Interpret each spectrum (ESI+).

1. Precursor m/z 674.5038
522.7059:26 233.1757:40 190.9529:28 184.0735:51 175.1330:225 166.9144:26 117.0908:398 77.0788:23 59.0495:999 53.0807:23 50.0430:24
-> Fragment formulas: 175.1330 C9H19O3+, 117.0908 C6H13O2+, 59.0495 C3H7O+. [M+NH4]+ of C33H68O12: PPG (11), CC(O)COC(C)COC(C)COC(C)COC(C)COC(C)COC(C)COC(C)COC(C)COC(C)COC(C)CO. Class: Organooxygen compounds. Retention 6.5 min.
Structure candidates for C33H68O12 [M+NH4]+, most likely first: PPG (11), CC(O)COC(C)COC(C)COC(C)COC(C)COC(C)COC(C)COC(C)COC(C)COC(C)COC(C)CO 0.92; not listed 0.08

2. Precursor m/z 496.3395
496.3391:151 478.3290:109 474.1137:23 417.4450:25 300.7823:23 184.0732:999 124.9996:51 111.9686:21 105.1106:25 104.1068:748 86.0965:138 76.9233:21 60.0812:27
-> Peaks explained: 184.0732 C5H15NO4P+, 104.1068 C5H14NO+. LPC 16:0, C24H50NO7P, [M+H]+; lysophosphatidylcholine by its class-specific fragments. Retention 6.9 min.

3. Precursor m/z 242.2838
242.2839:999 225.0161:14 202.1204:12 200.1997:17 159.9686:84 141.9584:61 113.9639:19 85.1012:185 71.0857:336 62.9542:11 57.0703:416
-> Fragment formulas: 85.1012 C6H13+, 71.0857 C5H11+, 57.0703 C4H9+. Composition C16H36N+; not identified further. Class: Organonitrogen compounds. Retention 6.9 min.

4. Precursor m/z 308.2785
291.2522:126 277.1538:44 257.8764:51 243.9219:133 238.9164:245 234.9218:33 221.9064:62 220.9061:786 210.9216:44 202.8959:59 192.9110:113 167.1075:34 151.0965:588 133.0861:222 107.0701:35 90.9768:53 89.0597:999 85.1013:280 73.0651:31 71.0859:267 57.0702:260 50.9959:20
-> Main product ions: 151.0965 C6H15O4+, 85.1013 C6H13+, 71.0859 C5H11+. C16H38NO4+; most likely C16H34O4 as [M+NH4]+. No structure assigned. Retention 7.2 min.
Structure candidates for C16H34O4 [M+NH4]+, most likely first: 2-[2-(2-decoxyethoxy)ethoxy]ethanol, CCCCCCCCCCOCCOCCOCCO 0.61; not listed 0.39

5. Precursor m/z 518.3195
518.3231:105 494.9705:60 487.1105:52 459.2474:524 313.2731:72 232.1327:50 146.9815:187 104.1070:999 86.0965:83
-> Peaks explained: 459.2474 C21H41NaO7P+, 313.2731 C19H37O3+, 146.9815 C2H5NaO4P+, 104.1070 C5H14NO+, 86.0965 C5H12N+. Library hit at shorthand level: LPC 16:0 | C24H50NO7P | [M+Na]+. Retention 7.2 min.

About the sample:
Acquired on: Q Exactive
Sample metadata: run type: blank; method: Kinetex 1.3 um C18
Title: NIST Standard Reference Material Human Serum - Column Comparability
